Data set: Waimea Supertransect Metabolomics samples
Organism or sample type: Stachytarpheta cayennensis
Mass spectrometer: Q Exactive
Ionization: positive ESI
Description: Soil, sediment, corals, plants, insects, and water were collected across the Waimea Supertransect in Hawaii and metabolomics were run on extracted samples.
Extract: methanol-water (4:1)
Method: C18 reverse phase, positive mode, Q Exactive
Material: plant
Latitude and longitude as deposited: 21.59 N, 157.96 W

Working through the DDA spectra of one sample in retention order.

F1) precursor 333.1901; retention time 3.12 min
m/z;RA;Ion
83.0860;1000;C6H11+
85.0289;551;C4H5O2+
103.0392;294;C4H7O3+
97.1015;188;C7H13+
81.0704;161;C6H9+
131.0339;161;C5H7O4+
85.1016;147;C6H13+
159.0287;132;C6H7O5+
167.1428;129;C11H19O+
157.1586;70;C10H21O+
ID: Ion C16H29O7+, likely [M+H]+ of C16H28O7; structure open. Confidence 0.77.

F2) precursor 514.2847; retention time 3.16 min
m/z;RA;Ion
137.1324;1000;C10H17+
81.0704;767;C6H9+
95.0859;443;C7H11+
85.0289;242;C4H5O2+
111.1171;186;C8H15+
145.0494;156;C6H9O4+
155.1428;137;C10H19O+
127.0390;103;C6H7O3+
85.0653;76;C5H9O+
97.0287;64;C5H5O2+
ID: Ion C22H44NO12+, likely [M+NH4]+ of C22H40O12; structure open. Confidence 0.98.

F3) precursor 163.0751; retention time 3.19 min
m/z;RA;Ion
91.0546;1000;C7H7+ (C3H4O2 lost)
163.0751;849;C10H11O2+ (precursor)
119.0856;702;C9H11+ (CO2 lost)
107.0858;487;C8H11+ (C2O2 lost)
105.0701;479;C8H9+ (C2H2O2 lost)
117.0700;407;C9H9+ (CH2O2 lost)
79.0547;394;C6H7+ (C4H4O2 lost)
135.0803;390;C9H11O+ (CO lost)
93.0702;193;C7H9+ (C3H2O2 lost)
93.0339;126;C6H5O+ (C4H6O lost)
ID: Composition C10H11O2+; not identified further. Confidence 1.00.

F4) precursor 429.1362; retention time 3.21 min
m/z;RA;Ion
429.1363;1000;C17H26NaO11+ (precursor)
163.0751;239;C10H11O2+
217.0469;132;C10H10NaO4+
411.1253;118;
249.0727;45;C11H14NaO5+
119.0856;27;C9H11+
267.0836;20;C11H16NaO6+
231.0639;16;C11H12NaO4+
203.0523;16;C6H12NaO6+
91.0547;15;C7H7+
ID: Ion C17H26NaO11+, likely [M+Na]+ of C17H26O11; structure open. Likely class: Prenol lipids. Confidence 0.93.
Structure candidates for C17H26O11 [M+Na]+, most likely first: Ipolamiide, COC(=O)C1=COC(OC2OC(CO)C(O)C(O)C2O)C2C(C)(O)CCC12O 7%; Shanzhiside methyl ester, COC(=O)C1=COC(OC2OC(CO)C(O)C(O)C2O)C2C1C(O)CC2(C)O 4%; other 89%

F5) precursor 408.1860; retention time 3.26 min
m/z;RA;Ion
211.0962;1000;C11H15O4+
165.0908;513;C10H13O2+
105.0701;241;C8H9+
193.0857;231;C11H13O3+
133.0647;114;C9H9O+
125.0597;108;C7H9O2+
151.0752;60;C9H11O2+
107.0493;47;C7H7O+
197.0805;43;C10H13O4+
179.0700;43;C10H11O3+
ID: Ion C17H30NO10+, likely [M+NH4]+ of C17H26O10; structure open. Likely class: Prenol lipids. Confidence 1.00.
Structure candidates for C17H26O10 [M+NH4]+, most likely first: Mussaenoside, COC(=O)C1=COC(OC2OC(CO)C(O)C(O)C2O)C2C1CCC2(C)O 13%; COC(=O)C1COC(OC2OC(CO)C(O)C(O)C2O)C2C(CO)=CCC12 9%; other 78%

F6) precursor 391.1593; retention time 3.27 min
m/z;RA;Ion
211.0962;1000;C11H15O4+
165.0909;872;C10H13O2+
105.0702;499;C8H9+
193.0858;322;C11H13O3+
149.0232;217;C8H5O3+
133.0647;204;C9H9O+
125.0598;186;C7H9O2+
151.0752;120;C9H11O2+
107.0494;95;C7H7O+
197.0807;71;C10H13O4+
ID: Ion C17H27O10+, likely [M+H]+ of C17H26O10; structure open. Likely class: Prenol lipids. Confidence 0.98.
Structure candidates for C17H26O10 [M+H]+, most likely first: Mussaenoside, COC(=O)C1=COC(OC2OC(CO)C(O)C(O)C2O)C2C1CCC2(C)O 17%; COC(=O)C1COC(OC2OC(CO)C(O)C(O)C2O)C2C(CO)=CCC12 8%; COC(=O)C1COC(=O)C2C(C)CC(OC3OC(CO)C(O)C(O)C3O)C12 5%; COC(=O)C1=COC(OCC2OC(O)C(O)C(O)C2O)C2C1CCC2(C)O 5%; other 65%

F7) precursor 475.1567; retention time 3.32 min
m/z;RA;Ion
231.0625;1000;C11H12NaO4+
199.0363;293;C10H8NaO3+
249.0729;241;C11H14NaO5+
213.0520;52;C11H10NaO3+
203.0677;38;
ID: Composition C22H28NaO10+; not identified further. Likely class: Prenol lipids. Confidence 0.98.
Structure candidates for C11H14O5 [2M+Na]+, most likely first: Genipin, COC(=O)C1=COC(O)C2C(CO)=CCC12 30%; other 70%

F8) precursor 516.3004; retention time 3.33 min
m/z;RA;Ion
83.0860;1000;C6H11+
157.1585;624;C10H21O+
175.1690;314;C10H23O2+
97.1015;181;C7H13+
85.0289;107;C4H5O2+
81.0704;105;C6H9+
163.0598;65;C6H11O5+
145.0493;60;C6H9O4+
127.0392;40;C6H7O3+
139.1482;26;
ID: Ion C22H46NO12+, likely [M+NH4]+ of C22H42O12; structure open. Confidence 0.97.

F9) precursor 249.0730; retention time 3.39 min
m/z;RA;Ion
231.0625;1000;C11H12NaO4+ (H2O lost)
199.0363;647;
249.0729;182;C11H14NaO5+ (precursor)
213.0518;140;
203.0677;99;C10H12NaO3+ (CH2O2 lost)
85.0289;21;
81.0704;18;
127.0391;17;
109.0286;17;
81.0339;16;
ID: Composition C11H14NaO5+; not identified further. Possibly formed in the source. Confidence 0.94.

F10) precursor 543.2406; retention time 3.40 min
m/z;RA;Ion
289.0524;1000;C9H14NaO9+
543.2407;383;C24H40NaO12+ (precursor)
277.1769;354;C15H26NaO3+
245.0629;98;C8H14NaO7+
499.2518;39;
287.0366;34;
279.1923;28;
203.0522;24;
107.0860;16;
81.0699;14;
ID: Ion C24H40NaO12+, likely [M+Na]+ of C24H40O12; structure open. Confidence 0.94.

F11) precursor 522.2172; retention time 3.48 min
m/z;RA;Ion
107.0858;1000;C8H11+
135.1167;729;C10H15+
93.0703;726;C7H9+
85.0289;151;C4H5O2+
159.0286;124;C6H7O5+
91.0546;112;C7H7+
97.0287;84;C5H5O2+
79.0547;84;C6H7+
317.0501;68;C12H13O10+
131.0337;63;C5H7O4+
ID: Ion C22H36NO13+, likely [M+NH4]+ of C22H32O13; structure open. Confidence 0.95.

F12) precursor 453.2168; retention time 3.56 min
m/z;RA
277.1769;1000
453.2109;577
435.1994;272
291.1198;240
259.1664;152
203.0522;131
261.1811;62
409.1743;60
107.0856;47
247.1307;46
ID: Not annotated.

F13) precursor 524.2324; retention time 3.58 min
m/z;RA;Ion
137.1324;1000;C10H17+
81.0704;881;C6H9+
95.0859;682;C7H11+
159.0287;346;C6H7O5+
85.0289;336;C4H5O2+
317.0500;325;
97.0288;254;C5H5O2+
131.0339;209;C5H7O4+
141.0182;129;C6H5O4+
85.0654;107;C5H9O+
ID: Ion C22H38NO13+, likely [M+NH4]+ of C22H34O13; structure open. Confidence 0.98.

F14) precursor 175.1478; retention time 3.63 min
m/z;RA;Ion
175.1480;1000;C13H19+ (precursor)
119.0856;706;C9H11+ (C4H8 lost)
133.1011;594;C10H13+ (C3H6 lost)
105.0701;145;C8H9+ (C5H10 lost)
147.1167;82;C11H15+ (C2H4 lost)
147.0438;65;
91.0546;61;C7H7+ (C6H12 lost)
83.0860;52;C6H11+ (C7H8 lost)
95.0859;32;C7H11+ (C6H8 lost)
107.0858;27;
ID: Composition C13H19+; not identified further. Confidence 1.00.

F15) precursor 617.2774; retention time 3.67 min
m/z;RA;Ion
617.2770;1000;C27H46NaO14+ (precursor)
439.2298;215;C21H36NaO8+
423.2345;211;C21H36NaO7+
203.0524;105;C6H12NaO6+
201.0367;84;C6H10NaO6+
599.2667;70;C27H44NaO13+ (H2O lost)
407.2402;56;C21H36NaO6+
403.2087;48;C21H32NaO6+
437.2148;45;C21H34NaO8+
245.1872;44;C15H26NaO+
ID: Ion C27H46NaO14+, likely [M+Na]+ of C27H46O14; structure open. Confidence 0.97.

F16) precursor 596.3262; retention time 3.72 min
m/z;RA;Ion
203.1792;1000;C15H23+
147.1166;540;C11H15+
95.0859;504;C7H11+
107.0858;473;C8H11+
109.1014;393;C8H13+
119.0856;363;C9H11+
105.0702;359;C8H9+
81.0704;298;C6H9+
133.1012;239;C10H13+
121.1012;196;C9H13+
ID: Ion C27H50NO13+, likely [M+NH4]+ of C27H46O13; structure open. Confidence 0.98.

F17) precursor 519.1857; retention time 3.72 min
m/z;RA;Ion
195.0650;1000;C10H11O4+
177.0544;150;C10H9O3+
163.0752;102;C10H11O2+
133.0647;75;C9H9O+
321.0945;31;
105.0701;23;
137.0599;16;
119.0854;12;
109.0287;11;
79.0547;11;
ID: Best ion formula, uncertain: C26H31O11+. Confidence 0.78.

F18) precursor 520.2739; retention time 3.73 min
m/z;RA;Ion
231.0495;1000;C9H11O7+
107.0857;746;C8H11+
149.1323;718;C11H17+
121.1012;346;C9H13+
93.0702;343;C7H9+
145.0493;340;C6H9O4+
85.0288;288;C4H5O2+
127.0389;202;C6H7O3+
145.1009;199;C11H13+
195.0649;193;C10H11O4+
ID: Ion C24H42NO11+, likely [M+NH4]+ of C24H38O11; structure open. Confidence 0.99.

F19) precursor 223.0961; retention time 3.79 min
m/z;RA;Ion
177.0543;1000;C10H9O3+ (C2H6O lost)
131.0490;792;C9H7O+ (C3H8O3 lost)
191.0700;596;C11H11O3+ (CH4O lost)
159.0438;464;C10H7O2+ (C2H8O2 lost)
223.0961;193;C12H15O4+ (precursor)
103.0544;137;C8H7+
123.0804;72;C8H11O+
163.0751;67;C10H11O2+ (C2H4O2 lost)
91.0546;39;
107.0493;24;
ID: Ion C12H15O4+, likely [M+H]+ of C12H14O4; structure open. Confidence 0.91.
Structure candidates for C12H14O4 [M+H]+, most likely first: dimethyl 2-benzylpropanedioate, COC(=O)C(Cc1ccccc1)C(=O)OC 6%; dimethyl 3,3a,6,6a-tetrahydropentalene-1,4-dicarboxylate, COC(=O)C1=CCC2C(C(=O)OC)=CCC12 4%; other 90%

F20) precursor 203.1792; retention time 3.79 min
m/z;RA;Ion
203.1792;1000;C15H23+ (precursor)
95.0859;445;C7H11+
147.1166;439;C11H15+ (C4H8 lost)
109.1014;338;C8H13+ (C7H10 lost)
107.0858;324;C8H11+ (C7H12 lost)
81.0704;254;C6H9+
105.0701;219;C8H9+ (C7H14 lost)
119.0856;189;C9H11+ (C6H12 lost)
133.1011;179;C10H13+ (C5H10 lost)
161.1322;142;C12H17+ (C3H6 lost)
ID: Composition C15H23+; not identified further. Confidence 1.00.
